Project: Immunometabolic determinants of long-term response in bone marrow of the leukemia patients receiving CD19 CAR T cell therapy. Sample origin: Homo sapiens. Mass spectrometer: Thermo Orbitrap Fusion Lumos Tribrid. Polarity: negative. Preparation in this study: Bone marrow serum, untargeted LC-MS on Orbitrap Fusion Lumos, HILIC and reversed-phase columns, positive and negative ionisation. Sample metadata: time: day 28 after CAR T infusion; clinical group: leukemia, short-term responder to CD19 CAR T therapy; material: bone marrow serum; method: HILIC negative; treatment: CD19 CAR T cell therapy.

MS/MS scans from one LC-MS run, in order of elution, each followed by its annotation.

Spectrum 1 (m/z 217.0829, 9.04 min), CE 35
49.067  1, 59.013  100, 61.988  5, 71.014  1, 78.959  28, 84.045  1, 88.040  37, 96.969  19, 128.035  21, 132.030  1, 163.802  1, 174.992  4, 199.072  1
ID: Composition C8H13N2O5-; not identified further. Class: Carboxylic acids and derivatives.
Peaks:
- m/z 128.035 C5H6NO3- loss of C3H7NO2
- m/z 88.040 C3H6NO2- loss of C5H7NO3
- m/z 59.013 C2H3O2- loss of C6H10N2O3

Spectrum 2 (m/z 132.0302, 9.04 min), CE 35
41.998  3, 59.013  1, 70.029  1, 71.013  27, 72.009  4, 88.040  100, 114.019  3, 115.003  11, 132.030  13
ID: C4H7NO4, seen as [M-H]-; assigned to Aspartic acid, NC(CC(=O)O)C(=O)O. Class: Carboxylic acids and derivatives.
Ranked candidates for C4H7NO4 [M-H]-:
- Aspartic acid, NC(CC(=O)O)C(=O)O 0.97
- none of these 0.03
Peaks:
- m/z 132.030 precursor
- m/z 115.003 C4H3O4- loss of NH3
- m/z 88.040 C3H6NO2- loss of CO2
- m/z 72.009 C2H2NO2- loss of C2H4O2
- m/z 71.013 C3H3O2- loss of CH3NO2

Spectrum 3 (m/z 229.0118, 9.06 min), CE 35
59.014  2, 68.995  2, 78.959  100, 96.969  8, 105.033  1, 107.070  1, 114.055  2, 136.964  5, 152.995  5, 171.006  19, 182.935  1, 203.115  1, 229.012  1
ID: C5H10O8P-; most likely C5H11O8P as [M-H]-. No structure assigned.
Ranked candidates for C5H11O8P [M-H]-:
- Ribulose 5-phosphate, O=C(CO)C(O)C(O)COP(=O)(O)O 0.06
- 2-[2,3-dihydroxypropoxy(hydroxy)phosphoryl]oxyacetic acid, O=C(O)COP(=O)(O)OCC(O)CO 0.03
- O=C(CO)OC(CO)COP(=O)(O)O (in silico) 0.03
- none of these 0.88
Peaks:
- m/z 229.012 precursor
- m/z 171.006 C3H8O6P- loss of C2H2O2
- m/z 152.995 C3H6O5P- loss of C2H4O3
- m/z 136.964 C2H2O5P- loss of C3H8O3
- m/z 96.969 H2O4P- loss of C5H8O4
- m/z 78.959 O3P- loss of C5H10O5

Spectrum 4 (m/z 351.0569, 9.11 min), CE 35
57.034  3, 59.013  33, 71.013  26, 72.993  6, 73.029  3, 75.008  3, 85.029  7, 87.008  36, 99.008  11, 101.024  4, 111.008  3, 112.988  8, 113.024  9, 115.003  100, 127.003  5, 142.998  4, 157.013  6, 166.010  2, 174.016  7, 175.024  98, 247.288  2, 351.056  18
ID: Composition C12H15O12-; not identified further. Class: Dihydrofurans.
Peaks:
- m/z 351.056 precursor
- m/z 175.024 C6H7O6- loss of C6H8O6
- m/z 157.013 C6H5O5- loss of C6H10O7
- m/z 142.998 C5H3O5-
- m/z 127.003 C5H3O4-
- m/z 115.003 C4H3O4-
- m/z 113.024 C5H5O3-
- m/z 112.988 C4HO4-
- m/z 99.008 C4H3O3-
- m/z 87.008 C3H3O3-
- m/z 85.029 C4H5O2-
- m/z 72.993 C2HO3-
- m/z 71.013 C3H3O2-
- m/z 59.013 C2H3O2-

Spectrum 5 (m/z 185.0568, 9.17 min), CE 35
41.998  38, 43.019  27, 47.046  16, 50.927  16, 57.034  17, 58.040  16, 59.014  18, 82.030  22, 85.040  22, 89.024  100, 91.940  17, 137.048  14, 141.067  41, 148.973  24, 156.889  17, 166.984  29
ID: Best ion formula, uncertain: C7H9N2O4-.
Peaks:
- m/z 141.067 C6H9N2O2- loss of CO2
- m/z 89.024 C3H5O3- loss of C4H4N2O
- m/z 85.040 C3H5N2O- loss of C4H4O3
- m/z 82.030 C4H4NO- loss of C3H5NO3
- m/z 59.014 C2H3O2- loss of C5H6N2O2
- m/z 57.034 C3H5O- loss of C4H4N2O3
- m/z 43.019 C2H3O- loss of C5H6N2O3
- m/z 41.998 CNO- loss of C6H9NO3

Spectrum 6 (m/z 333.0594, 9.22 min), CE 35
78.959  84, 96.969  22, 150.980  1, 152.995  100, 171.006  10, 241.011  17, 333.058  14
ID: C9H18O11P-; most likely C9H19O11P as [M-H]-. No structure assigned.
Ranked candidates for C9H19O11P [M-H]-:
- Glycerylphosphoinositol, O=P(O)(OCC(O)CO)OC1C(O)C(O)C(O)C(O)C1O 0.38
- O=P(O)(OCC(O)CO)OC1OC(CO)C(O)C(O)C1O 0.05
- O=P(O)(OC(CO)CO)OC1C(O)C(O)C(O)C(O)C1O (in silico) 0.03
- none of these 0.54
Peaks:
- m/z 333.058 precursor
- m/z 241.011 C6H10O8P- loss of C3H8O3
- m/z 171.006 C3H8O6P- loss of C6H10O5
- m/z 152.995 C3H6O5P- loss of C6H12O6
- m/z 96.969 H2O4P-
- m/z 78.959 O3P-

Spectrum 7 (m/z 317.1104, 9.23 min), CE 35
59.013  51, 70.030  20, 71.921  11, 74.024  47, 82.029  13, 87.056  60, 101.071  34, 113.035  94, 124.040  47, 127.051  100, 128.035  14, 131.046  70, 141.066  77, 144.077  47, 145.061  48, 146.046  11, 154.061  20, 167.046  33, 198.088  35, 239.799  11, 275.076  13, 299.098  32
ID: C11H17N4O7-; most likely C11H18N4O7 as [M-H]-. No structure assigned.
Ranked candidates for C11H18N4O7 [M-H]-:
- NC(CCC(=O)O)C(=O)NCC(=O)NCC(=O)NCC(=O)O (in silico) 0.15
- none of these 0.85
Peaks:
- m/z 299.098 C11H15N4O6- loss of H2O
- m/z 198.088 C8H12N3O3- loss of C3H5NO4
- m/z 167.046 C7H7N2O3- loss of C4H10N2O4
- m/z 154.061 C6H8N3O2- loss of C5H9NO5
- m/z 146.046 C5H8NO4- loss of C6H9N3O3
- m/z 145.061 C5H9N2O3- loss of C6H8N2O4
- m/z 144.077 C5H10N3O2- loss of C6H7NO5
- m/z 141.066 C6H9N2O2- loss of C5H8N2O5
- m/z 131.046 C4H7N2O3- loss of C7H10N2O4
- m/z 128.035 C5H6NO3- loss of C6H11N3O4
- m/z 127.051 C5H7N2O2- loss of C6H10N2O5
- m/z 124.040 C6H6NO2- loss of C5H11N3O5
- m/z 113.035 C4H5N2O2-
- m/z 101.071 C4H9N2O-
- m/z 87.056 C3H7N2O-
- m/z 82.029 C4H4NO-
- m/z 74.024 C2H4NO2-
- m/z 70.030 C3H4NO-
- m/z 59.013 C2H3O2-

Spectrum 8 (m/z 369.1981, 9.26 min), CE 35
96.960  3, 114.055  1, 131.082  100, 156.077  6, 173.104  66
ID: Composition C12H26N8NaO4-; not identified further. This ion alone may not settle the call.
Peaks:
- m/z 173.104 C6H13N4O2- loss of C6H13N4NaO2
- m/z 156.077 C6H10N3O2-
- m/z 131.082 C5H11N2O2-

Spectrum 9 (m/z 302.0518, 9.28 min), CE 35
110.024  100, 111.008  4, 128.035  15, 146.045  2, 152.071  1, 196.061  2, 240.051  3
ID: C11H12NO9-; most likely C11H13NO9 as [M-H]-. No structure assigned. Class: Carboxylic acids and derivatives.
Ranked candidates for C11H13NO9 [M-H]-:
- O=C(O)CCC(C(=O)O)N1C(=O)CC(O)(CC(=O)O)C1=O 0.12
- O=C(O)C=C(CC(=O)NC(CCC(=O)O)C(=O)O)C(=O)O (in silico) 0.11
- none of these 0.77
Peaks:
- m/z 128.035 C5H6NO3- loss of C6H6O6
- m/z 110.024 C5H4NO2- loss of C6H8O7

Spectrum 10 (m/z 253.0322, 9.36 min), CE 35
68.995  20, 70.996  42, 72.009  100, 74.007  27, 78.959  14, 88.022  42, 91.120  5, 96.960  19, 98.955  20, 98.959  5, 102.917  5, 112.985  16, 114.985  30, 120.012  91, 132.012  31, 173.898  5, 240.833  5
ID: Composition C7H13N2O4S2-; not identified further. Class: Carboxylic acids and derivatives.
Peaks:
- m/z 132.012 C4H6NO2S- loss of C3H7NO2S
- m/z 120.012 C3H6NO2S- loss of C4H7NO2S
- m/z 114.985 C4H3O2S- loss of C3H10N2O2S
- m/z 96.960 HO4S- loss of C7H12N2S
- m/z 88.022 C3H6NS- loss of C4H7NO4S
- m/z 74.007 C2H4NS- loss of C5H9NO4S
- m/z 72.009 C2H2NO2- loss of C5H11NO2S2
- m/z 70.996 C3H3S- loss of C4H10N2O4S

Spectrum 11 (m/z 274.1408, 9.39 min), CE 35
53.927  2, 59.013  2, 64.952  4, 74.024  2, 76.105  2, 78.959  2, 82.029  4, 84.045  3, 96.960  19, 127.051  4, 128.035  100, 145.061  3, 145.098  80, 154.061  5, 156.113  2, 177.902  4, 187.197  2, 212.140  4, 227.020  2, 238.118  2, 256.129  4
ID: Composition C11H20N3O5-; not identified further. Class: Carboxylic acids and derivatives.
Peaks:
- m/z 212.140 C10H18N3O2- loss of CH2O3
- m/z 154.061 C6H8N3O2- loss of C5H12O3
- m/z 145.098 C6H13N2O2- loss of C5H7NO3
- m/z 128.035 C5H6NO3- loss of C6H14N2O2
- m/z 127.051 C5H7N2O2- loss of C6H13NO3
- m/z 82.029 C4H4NO- loss of C7H16N2O4

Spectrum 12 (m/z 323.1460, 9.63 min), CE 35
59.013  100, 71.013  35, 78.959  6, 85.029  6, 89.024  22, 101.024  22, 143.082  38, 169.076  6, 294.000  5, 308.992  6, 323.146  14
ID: Composition C12H23N2O8-; not identified further.
Peaks:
- m/z 323.146 precursor
- m/z 169.076 C11H9N2- loss of CH14O8
- m/z 143.082 C6H11N2O2- loss of C6H12O6
- m/z 101.024 C4H5O3-
- m/z 89.024 C3H5O3-
- m/z 85.029 C4H5O2-
- m/z 71.013 C3H3O2-
- m/z 59.013 C2H3O2-

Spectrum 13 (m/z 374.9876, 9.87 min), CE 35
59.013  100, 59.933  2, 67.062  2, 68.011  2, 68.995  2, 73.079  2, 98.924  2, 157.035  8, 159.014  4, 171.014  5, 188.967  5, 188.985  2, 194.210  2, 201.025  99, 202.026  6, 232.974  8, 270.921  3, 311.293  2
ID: Formula only (level 4): C9H12O14S, [M-H]-.
Peaks:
- m/z 232.974 C7H5O7S- loss of C2H6O7
- m/z 171.014 C3H7O8-
- m/z 59.013 C2H3O2-
